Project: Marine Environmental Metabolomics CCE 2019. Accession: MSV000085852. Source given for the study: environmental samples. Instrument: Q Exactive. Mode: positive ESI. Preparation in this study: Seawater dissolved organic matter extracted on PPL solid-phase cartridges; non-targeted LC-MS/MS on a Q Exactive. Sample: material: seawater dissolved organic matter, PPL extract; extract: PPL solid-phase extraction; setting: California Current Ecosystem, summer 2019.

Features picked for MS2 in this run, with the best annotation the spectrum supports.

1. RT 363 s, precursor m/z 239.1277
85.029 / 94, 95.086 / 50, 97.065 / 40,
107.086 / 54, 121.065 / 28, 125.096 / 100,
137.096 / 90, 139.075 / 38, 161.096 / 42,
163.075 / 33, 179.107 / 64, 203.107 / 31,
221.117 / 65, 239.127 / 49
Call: C13H19O4+; most likely C13H18O4 as [M+H]+. No structure assigned. (p = 0.96).
Peaks:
85.029 C4H5O2+
95.086 C7H11+
97.065 C6H9O+
107.086 C8H11+
121.065 C8H9O+
125.096 C8H13O+
137.096 C9H13O+
139.075 C8H11O2+
161.096 C11H13O+ (C2H6O3 lost)
163.075 C10H11O2+ (C3H8O2 lost)
179.107 C11H15O2+ (C2H4O2 lost)
203.107 C13H15O2+ (2 H2O lost)
221.117 C13H17O3+ (H2O lost)
239.127 C13H19O4+ (precursor)

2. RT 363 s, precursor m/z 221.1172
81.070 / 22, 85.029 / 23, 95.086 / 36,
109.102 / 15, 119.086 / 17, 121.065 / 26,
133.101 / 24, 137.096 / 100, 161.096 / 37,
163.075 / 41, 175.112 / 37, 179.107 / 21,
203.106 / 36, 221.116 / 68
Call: Unassigned.

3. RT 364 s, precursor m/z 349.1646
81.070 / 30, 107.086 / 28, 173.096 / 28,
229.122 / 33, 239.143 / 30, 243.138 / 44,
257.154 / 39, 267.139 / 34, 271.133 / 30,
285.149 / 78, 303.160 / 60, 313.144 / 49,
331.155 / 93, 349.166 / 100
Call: The ion is C19H25O6+. (p = 1.00).
Peaks:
81.070 C6H9+
107.086 C8H11+
173.096 C12H13O+
229.122 C15H17O2+
239.143 C17H19O+
243.138 C16H19O2+
257.154 C17H21O2+ (C2H4O4 lost)
267.139 C18H19O2+ (CH6O4 lost)
271.133 C17H19O3+ (C2H6O3 lost)
285.149 C18H21O3+ (CH2O2 + H2O lost)
303.160 C18H23O4+ (CH2O2 lost)
313.144 C19H21O4+ (2 H2O lost)
331.155 C19H23O5+ (H2O lost)
349.166 C19H25O6+ (precursor)

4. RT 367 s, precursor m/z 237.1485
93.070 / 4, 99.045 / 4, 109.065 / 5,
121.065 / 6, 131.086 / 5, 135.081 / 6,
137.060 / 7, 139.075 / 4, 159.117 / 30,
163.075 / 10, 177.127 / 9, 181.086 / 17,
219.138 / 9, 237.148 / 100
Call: C14H21O3+; most likely C14H20O3 as [M+H]+. No structure assigned. (p = 0.90).
Peaks:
93.070 C7H9+
99.045 C5H7O2+
109.065 C7H9O+
121.065 C8H9O+
131.086 C10H11+
135.081 C9H11O+
137.060 C8H9O2+
139.075 C8H11O2+ (C6H10O lost)
159.117 C12H15+ (C2H6O3 lost)
163.075 C10H11O2+ (C4H10O lost)
177.127 C12H17O+ (C2H4O2 lost)
181.086 C10H13O3+ (C4H8 lost)
219.138 C14H19O2+ (H2O lost)
237.148 C14H21O3+ (precursor)

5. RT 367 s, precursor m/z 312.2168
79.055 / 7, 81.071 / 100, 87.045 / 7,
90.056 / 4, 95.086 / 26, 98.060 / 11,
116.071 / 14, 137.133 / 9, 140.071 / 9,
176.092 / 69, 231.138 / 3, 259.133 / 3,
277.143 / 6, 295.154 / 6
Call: C17H30NO4+; most likely C17H29NO4 as [M+H]+. No structure assigned. (p = 0.98).
Peaks:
79.055 C6H7+
81.071 C6H9+
87.045 C4H7O2+
90.056 C3H8NO2+
95.086 C7H11+
98.060 C5H8NO+
116.071 C5H10NO2+
137.133 C10H17+
140.071 C7H10NO2+
176.092 C7H14NO4+

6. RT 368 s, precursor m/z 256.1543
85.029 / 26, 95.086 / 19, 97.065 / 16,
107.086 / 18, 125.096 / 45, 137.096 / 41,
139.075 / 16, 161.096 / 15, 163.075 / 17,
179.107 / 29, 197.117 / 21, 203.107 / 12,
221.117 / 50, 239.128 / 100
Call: The ion is C13H22NO4+. (p = 1.00).
Peaks:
85.029 C4H5O2+
95.086 C7H11+
97.065 C6H9O+
107.086 C8H11+
125.096 C8H13O+
137.096 C9H13O+
139.075 C8H11O2+
161.096 C11H13O+ (C2H9NO3 lost)
163.075 C10H11O2+ (C3H11NO2 lost)
179.107 C11H15O2+ (C2H7NO2 lost)
197.117 C11H17O3+ (C2H5NO lost)
203.107 C13H15O2+ (2 H2O + NH3 lost)
221.117 C13H17O3+ (H2O + NH3 lost)
239.128 C13H19O4+ (NH3 lost)

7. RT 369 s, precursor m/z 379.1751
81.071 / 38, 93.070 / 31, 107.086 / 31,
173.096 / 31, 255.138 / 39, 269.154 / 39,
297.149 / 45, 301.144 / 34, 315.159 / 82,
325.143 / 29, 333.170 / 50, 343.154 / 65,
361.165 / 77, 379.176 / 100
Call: The ion is C20H27O7+. (p = 1.00).
Peaks:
81.071 C6H9+
93.070 C7H9+
107.086 C8H11+
173.096 C12H13O+
255.138 C17H19O2+
269.154 C18H21O2+
297.149 C19H21O3+ (CH6O4 lost)
301.144 C18H21O4+ (C2H6O3 lost)
315.159 C19H23O4+ (CH2O2 + H2O lost)
325.143 C20H21O4+ (3 H2O lost)
333.170 C19H25O5+ (CH2O2 lost)
343.154 C20H23O5+ (2 H2O lost)
361.165 C20H25O6+ (H2O lost)
379.176 C20H27O7+ (precursor)

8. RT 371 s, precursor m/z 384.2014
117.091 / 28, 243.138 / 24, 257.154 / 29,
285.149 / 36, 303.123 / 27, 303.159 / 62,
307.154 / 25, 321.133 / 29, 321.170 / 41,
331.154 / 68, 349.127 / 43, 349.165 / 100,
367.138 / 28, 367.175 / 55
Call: C19H30NO7+; most likely C19H26O7 as [M+NH4]+. No structure assigned. (p = 0.97).
Peaks:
117.091 C6H13O2+
243.138 C16H19O2+
257.154 C17H21O2+
285.149 C18H21O3+ (CH9NO4 lost)
303.123 C17H19O5+ (C2H11NO2 lost)
303.159 C18H23O4+ (CH7NO3 lost)
307.154 C17H23O5+ (C2H7NO2 lost)
321.170 C18H25O5+ (CH5NO2 lost)
331.154 C19H23O5+ (2 H2O + NH3 lost)
349.165 C19H25O6+ (H2O + NH3 lost)
367.175 C19H27O7+ (NH3 lost)

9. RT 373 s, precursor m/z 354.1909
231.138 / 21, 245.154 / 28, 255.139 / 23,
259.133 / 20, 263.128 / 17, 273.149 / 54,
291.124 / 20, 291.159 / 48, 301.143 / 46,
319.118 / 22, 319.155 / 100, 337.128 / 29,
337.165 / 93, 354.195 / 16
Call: C18H28NO6+; most likely C18H24O6 as [M+NH4]+. No structure assigned. (p = 0.98).
Peaks:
231.138 C15H19O2+
245.154 C16H21O2+
255.139 C17H19O2+ (CH9NO4 lost)
259.133 C16H19O3+ (C2H9NO3 lost)
263.128 C15H19O4+ (C3H9NO2 lost)
273.149 C17H21O3+ (CH7NO3 lost)
291.124 C16H19O5+ (C2H9NO lost)
291.159 C17H23O4+ (CH5NO2 lost)
301.143 C18H21O4+ (2 H2O + NH3 lost)
319.155 C18H23O5+ (H2O + NH3 lost)
337.165 C18H25O6+ (NH3 lost)
354.195 C18H28NO6+ (precursor)

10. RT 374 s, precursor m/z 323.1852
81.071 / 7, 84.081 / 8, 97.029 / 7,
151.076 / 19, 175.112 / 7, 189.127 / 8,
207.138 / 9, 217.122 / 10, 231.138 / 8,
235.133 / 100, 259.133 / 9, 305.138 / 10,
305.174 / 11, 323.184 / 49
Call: The ion is C18H27O5+. (p = 1.00).
Peaks:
81.071 C6H9+
97.029 C5H5O2+
151.076 C9H11O2+
175.112 C12H15O+
189.127 C13H17O+
207.138 C13H19O2+
217.122 C14H17O2+
231.138 C15H19O2+ (C3H8O3 lost)
235.133 C14H19O3+ (C4H8O2 lost)
259.133 C16H19O3+ (C2H8O2 lost)
323.184 C18H27O5+ (precursor)

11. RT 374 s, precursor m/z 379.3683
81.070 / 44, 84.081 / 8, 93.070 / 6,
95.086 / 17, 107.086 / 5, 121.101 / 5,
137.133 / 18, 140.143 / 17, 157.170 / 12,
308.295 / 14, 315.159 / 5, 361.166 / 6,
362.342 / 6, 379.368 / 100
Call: C24H47N2O+; most likely C24H46N2O as [M+H]+. No structure assigned. (p = 0.77).
Peaks:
81.070 C6H9+
84.081 C5H10N+
93.070 C7H9+
95.086 C7H11+
107.086 C8H11+
137.133 C10H17+
140.143 C9H18N+
157.170 C9H21N2+
308.295 C20H38NO+ (C4H9N lost)
362.342 C24H44NO+ (NH3 lost)
379.368 C24H47N2O+ (precursor)

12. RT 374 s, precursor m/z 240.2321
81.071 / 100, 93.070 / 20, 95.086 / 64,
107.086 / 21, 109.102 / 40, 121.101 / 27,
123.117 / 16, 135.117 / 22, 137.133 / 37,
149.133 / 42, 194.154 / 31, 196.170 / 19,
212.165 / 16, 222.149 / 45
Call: C15H30NO+; most likely C15H26O as [M+NH4]+. No structure assigned. (p = 0.95).
Peaks:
81.071 C6H9+
93.070 C7H9+
95.086 C7H11+
107.086 C8H11+
109.102 C8H13+
123.117 C9H15+
137.133 C10H17+
196.170 C12H22NO+ (C3H8 lost)

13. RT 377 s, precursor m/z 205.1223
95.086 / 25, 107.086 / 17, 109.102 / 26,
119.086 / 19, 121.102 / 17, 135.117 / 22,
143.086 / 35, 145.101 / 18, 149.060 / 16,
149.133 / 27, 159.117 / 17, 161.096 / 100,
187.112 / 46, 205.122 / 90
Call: The ion is C13H17O2+. (p = 1.00).
Peaks:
95.086 C7H11+
107.086 C8H11+ (C5H6O2 lost)
109.102 C8H13+ (C5H4O2 lost)
119.086 C9H11+ (C4H6O2 lost)
135.117 C10H15+ (C3H2O2 lost)
143.086 C11H11+ (C2H6O2 lost)
149.060 C9H9O2+ (C4H8 lost)
149.133 C11H17+ (C2O2 lost)
159.117 C12H15+ (CH2O2 lost)
161.096 C11H13O+ (C2H4O lost)
187.112 C13H15O+ (H2O lost)
205.122 C13H17O2+ (precursor)

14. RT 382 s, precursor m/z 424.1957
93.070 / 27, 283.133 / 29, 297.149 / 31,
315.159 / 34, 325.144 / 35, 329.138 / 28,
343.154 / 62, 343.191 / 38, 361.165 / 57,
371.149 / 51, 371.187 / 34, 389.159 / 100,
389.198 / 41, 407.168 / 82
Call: C21H30NO8+; most likely C21H26O8 as [M+NH4]+. No structure assigned. (p = 0.92).
Peaks:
93.070 C7H9+
283.133 C18H19O3+
297.149 C19H21O3+
315.159 C19H23O4+
325.144 C20H21O4+ (CH9NO4 lost)
361.165 C20H25O6+ (CH5NO2 lost)
389.159 C21H25O7+ (H2O + NH3 lost)

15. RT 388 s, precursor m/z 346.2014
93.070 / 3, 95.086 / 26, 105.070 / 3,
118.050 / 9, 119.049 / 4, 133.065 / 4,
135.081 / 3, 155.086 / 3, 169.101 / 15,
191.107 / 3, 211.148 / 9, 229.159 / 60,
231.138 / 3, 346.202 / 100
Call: The ion is C20H28NO4+. (p = 1.00).
Peaks:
93.070 C7H9+
95.086 C7H11+
105.070 C8H9+
118.050 C4H8NO3+
119.049 C8H7O+
133.065 C9H9O+
135.081 C9H11O+
155.086 C12H11+
169.101 C13H13+
191.107 C12H15O2+
211.148 C16H19+
229.159 C16H21O+
231.138 C15H19O2+
346.202 C20H28NO4+ (precursor)

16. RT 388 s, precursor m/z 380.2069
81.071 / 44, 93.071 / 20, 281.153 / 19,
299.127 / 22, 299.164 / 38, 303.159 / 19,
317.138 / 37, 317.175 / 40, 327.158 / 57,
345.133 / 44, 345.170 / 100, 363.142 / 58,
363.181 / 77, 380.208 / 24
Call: C20H30NO6+; most likely C20H26O6 as [M+NH4]+. No structure assigned. (p = 0.95).
Peaks:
81.071 C6H9+
93.071 C7H9+
345.170 C20H25O5+ (H2O + NH3 lost)
363.181 C20H27O6+ (NH3 lost)
380.208 C20H30NO6+ (precursor)

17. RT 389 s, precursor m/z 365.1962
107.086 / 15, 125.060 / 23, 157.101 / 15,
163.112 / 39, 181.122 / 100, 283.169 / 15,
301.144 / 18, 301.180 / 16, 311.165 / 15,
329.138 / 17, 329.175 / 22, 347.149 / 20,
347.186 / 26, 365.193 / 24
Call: The ion is C20H29O6+. (p = 1.00).
Peaks:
107.086 C8H11+
125.060 C7H9O2+
157.101 C12H13+
163.112 C11H15O+
181.122 C11H17O2+
283.169 C19H23O2+ (CH6O4 lost)
301.144 C18H21O4+ (C2H8O2 lost)
301.180 C19H25O3+ (CH2O2 + H2O lost)
311.165 C20H23O3+ (3 H2O lost)
329.175 C20H25O4+ (2 H2O lost)
347.186 C20H27O5+ (H2O lost)
365.193 C20H29O6+ (precursor)

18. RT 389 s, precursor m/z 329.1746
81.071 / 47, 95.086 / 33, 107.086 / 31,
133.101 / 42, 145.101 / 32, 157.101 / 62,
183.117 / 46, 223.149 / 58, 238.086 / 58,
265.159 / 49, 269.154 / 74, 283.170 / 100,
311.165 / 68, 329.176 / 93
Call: Formula only (level 4): ion C20H25O4+; adduct uncertain. Co-elutes with 17, which gives this ion as a fragment: possibly formed in the source.
Peaks:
81.071 C6H9+
95.086 C7H11+
107.086 C8H11+
157.101 C12H13+
183.117 C14H15+
223.149 C17H19+
265.159 C19H21O+ (CH2O2 + H2O lost)
269.154 C18H21O2+ (C2H4O2 lost)
283.170 C19H23O2+ (CH2O2 lost)
311.165 C20H23O3+ (H2O lost)
329.176 C20H25O4+ (precursor)

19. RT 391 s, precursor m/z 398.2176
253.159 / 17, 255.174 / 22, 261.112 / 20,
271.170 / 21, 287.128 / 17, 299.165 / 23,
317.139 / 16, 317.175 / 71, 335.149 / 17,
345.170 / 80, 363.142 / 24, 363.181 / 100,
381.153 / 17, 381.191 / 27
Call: C20H32NO7+; most likely C20H28O7 as [M+NH4]+. No structure assigned. (p = 0.99).
Peaks:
253.159 C18H21O+
255.174 C18H23O+
271.170 C18H23O2+
287.128 C17H19O4+
299.165 C19H23O3+ (CH9NO4 lost)
317.139 C18H21O5+ (C2H11NO2 lost)
317.175 C19H25O4+ (CH7NO3 lost)
335.149 C18H23O6+ (C2H9NO lost)
345.170 C20H25O5+ (2 H2O + NH3 lost)
363.181 C20H27O6+ (H2O + NH3 lost)
381.191 C20H29O7+ (NH3 lost)

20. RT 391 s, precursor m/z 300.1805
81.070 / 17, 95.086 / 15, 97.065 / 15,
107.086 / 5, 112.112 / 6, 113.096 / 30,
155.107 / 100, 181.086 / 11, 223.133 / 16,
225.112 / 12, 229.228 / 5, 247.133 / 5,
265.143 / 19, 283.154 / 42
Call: The ion is C15H26NO5+. (p = 1.00).
Peaks:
81.070 C6H9+
95.086 C7H11+
97.065 C6H9O+
107.086 C8H11+
113.096 C7H13O+
155.107 C9H15O2+
181.086 C10H13O3+
223.133 C13H19O3+ (C2H7NO2 lost)
225.112 C12H17O4+ (C3H9NO lost)
247.133 C15H19O3+ (2 H2O + NH3 lost)
265.143 C15H21O4+ (H2O + NH3 lost)
283.154 C15H23O5+ (NH3 lost)

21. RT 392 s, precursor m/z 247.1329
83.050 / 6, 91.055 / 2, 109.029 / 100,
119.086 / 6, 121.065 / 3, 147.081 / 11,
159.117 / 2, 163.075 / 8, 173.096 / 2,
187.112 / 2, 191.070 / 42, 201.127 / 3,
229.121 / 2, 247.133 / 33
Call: The ion is C15H19O3+. (p = 1.00).
Peaks:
83.050 C5H7O+
109.029 C6H5O2+
119.086 C9H11+
147.081 C10H11O+
163.075 C10H11O2+ (C5H8O lost)
191.070 C11H11O3+ (C4H8 lost)
247.133 C15H19O3+ (precursor)

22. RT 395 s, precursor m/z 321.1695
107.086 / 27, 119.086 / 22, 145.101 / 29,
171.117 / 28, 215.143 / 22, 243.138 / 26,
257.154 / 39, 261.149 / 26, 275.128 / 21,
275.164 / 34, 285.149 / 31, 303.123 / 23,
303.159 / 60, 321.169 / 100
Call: The ion is C18H25O5+. (p = 1.00).
Peaks:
107.086 C8H11+
119.086 C9H11+
171.117 C13H15+
215.143 C15H19O+
243.138 C16H19O2+ (C2H6O3 lost)
257.154 C17H21O2+ (CH2O2 + H2O lost)
261.149 C16H21O3+ (C2H4O2 lost)
275.128 C16H19O4+ (C2H6O lost)
275.164 C17H23O3+ (CH2O2 lost)
285.149 C18H21O3+ (2 H2O lost)
303.159 C18H23O4+ (H2O lost)
321.169 C18H25O5+ (precursor)

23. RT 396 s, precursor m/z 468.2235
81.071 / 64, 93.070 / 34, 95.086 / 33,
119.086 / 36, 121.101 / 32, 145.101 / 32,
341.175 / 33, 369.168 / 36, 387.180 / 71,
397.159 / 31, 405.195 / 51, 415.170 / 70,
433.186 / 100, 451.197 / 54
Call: The ion is C23H34NO9+. (p = 1.00).
Peaks:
81.071 C6H9+
93.070 C7H9+
95.086 C7H11+
119.086 C9H11+
341.175 C21H25O4+
387.180 C22H27O6+ (CH7NO3 lost)
433.186 C23H29O8+ (H2O + NH3 lost)
451.197 C23H31O9+ (NH3 lost)

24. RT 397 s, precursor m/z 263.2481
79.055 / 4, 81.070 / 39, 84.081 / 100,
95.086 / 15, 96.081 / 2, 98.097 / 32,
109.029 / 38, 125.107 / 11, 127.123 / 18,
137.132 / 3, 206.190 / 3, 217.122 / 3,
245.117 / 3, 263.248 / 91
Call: The ion is C17H31N2+. (p = 0.99).
Peaks:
81.070 C6H9+
84.081 C5H10N+
95.086 C7H11+
98.097 C6H12N+
125.107 C7H13N2+
127.123 C7H15N2+
263.248 C17H31N2+ (precursor)

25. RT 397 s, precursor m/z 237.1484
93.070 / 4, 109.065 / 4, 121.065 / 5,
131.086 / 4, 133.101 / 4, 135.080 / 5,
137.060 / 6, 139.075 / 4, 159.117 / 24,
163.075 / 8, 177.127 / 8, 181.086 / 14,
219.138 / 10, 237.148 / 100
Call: C14H21O3+; most likely C14H20O3 as [M+H]+. No structure assigned. (p = 0.90).
Peaks:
93.070 C7H9+
109.065 C7H9O+
121.065 C8H9O+
131.086 C10H11+
135.080 C9H11O+
137.060 C8H9O2+
139.075 C8H11O2+ (C6H10O lost)
159.117 C12H15+ (C2H6O3 lost)
163.075 C10H11O2+ (C4H10O lost)
177.127 C12H17O+ (C2H4O2 lost)
181.086 C10H13O3+ (C4H8 lost)
219.138 C14H19O2+ (H2O lost)
237.148 C14H21O3+ (precursor)

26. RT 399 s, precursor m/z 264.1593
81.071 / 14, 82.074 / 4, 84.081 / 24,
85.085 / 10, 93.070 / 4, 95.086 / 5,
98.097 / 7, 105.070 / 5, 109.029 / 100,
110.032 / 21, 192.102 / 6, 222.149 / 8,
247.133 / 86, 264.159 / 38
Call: The ion is C15H22NO3+. (p = 0.99).
Peaks:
81.071 C6H9+
84.081 C5H10N+
93.070 C7H9+
95.086 C7H11+
98.097 C6H12N+
105.070 C8H9+
109.029 C6H5O2+
192.102 C11H14NO2+ (C4H8O lost)
222.149 C13H20NO2+ (C2H2O lost)
247.133 C15H19O3+ (NH3 lost)
264.159 C15H22NO3+ (precursor)

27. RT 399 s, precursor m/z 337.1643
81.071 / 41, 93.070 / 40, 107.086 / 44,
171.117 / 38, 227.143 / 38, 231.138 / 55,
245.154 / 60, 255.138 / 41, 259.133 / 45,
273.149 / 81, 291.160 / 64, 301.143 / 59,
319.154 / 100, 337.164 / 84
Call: Formula only (level 4): ion C18H25O6+; adduct uncertain.
Peaks:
81.071 C6H9+
93.070 C7H9+
107.086 C8H11+
171.117 C13H15+
227.143 C16H19O+
231.138 C15H19O2+
245.154 C16H21O2+ (C2H4O4 lost)
255.138 C17H19O2+ (CH6O4 lost)
259.133 C16H19O3+ (C2H6O3 lost)
273.149 C17H21O3+ (CH2O2 + H2O lost)
291.160 C17H23O4+ (CH2O2 lost)
319.154 C18H23O5+ (H2O lost)
337.164 C18H25O6+ (precursor)

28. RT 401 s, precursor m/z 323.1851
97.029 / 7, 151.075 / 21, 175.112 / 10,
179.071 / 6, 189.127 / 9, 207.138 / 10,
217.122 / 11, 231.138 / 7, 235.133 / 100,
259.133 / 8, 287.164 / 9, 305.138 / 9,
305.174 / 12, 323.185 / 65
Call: The ion is C18H27O5+. (p = 1.00).
Peaks:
97.029 C5H5O2+
151.075 C9H11O2+
175.112 C12H15O+
179.071 C10H11O3+
189.127 C13H17O+
207.138 C13H19O2+
217.122 C14H17O2+
231.138 C15H19O2+ (C3H8O3 lost)
235.133 C14H19O3+ (C4H8O2 lost)
259.133 C16H19O3+ (C2H8O2 lost)
323.185 C18H27O5+ (precursor)

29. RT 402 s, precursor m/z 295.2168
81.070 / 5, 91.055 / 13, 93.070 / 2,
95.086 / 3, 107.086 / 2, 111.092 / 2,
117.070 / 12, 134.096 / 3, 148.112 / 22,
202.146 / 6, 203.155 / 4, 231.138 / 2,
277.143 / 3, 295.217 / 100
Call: The ion is C20H27N2+. (p = 0.99).
Peaks:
81.070 C6H9+
91.055 C7H7+
93.070 C7H9+
95.086 C7H11+
107.086 C8H11+
111.092 C6H11N2+
117.070 C9H9+
134.096 C9H12N+
148.112 C10H14N+
202.146 C13H18N2+•
203.155 C13H19N2+ (C7H8 lost)
295.217 C20H27N2+ (precursor)

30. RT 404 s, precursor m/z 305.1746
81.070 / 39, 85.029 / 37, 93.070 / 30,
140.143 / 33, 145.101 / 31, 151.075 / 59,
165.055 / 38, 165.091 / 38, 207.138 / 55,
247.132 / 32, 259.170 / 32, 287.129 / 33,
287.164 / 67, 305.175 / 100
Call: The ion is C18H25O4+. (p = 1.00).
Peaks:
81.070 C6H9+
85.029 C4H5O2+
93.070 C7H9+
151.075 C9H11O2+
165.055 C9H9O3+
165.091 C10H13O2+
207.138 C13H19O2+ (C5H6O2 lost)
259.170 C17H23O2+ (CH2O2 lost)
287.164 C18H23O3+ (H2O lost)
305.175 C18H25O4+ (precursor)
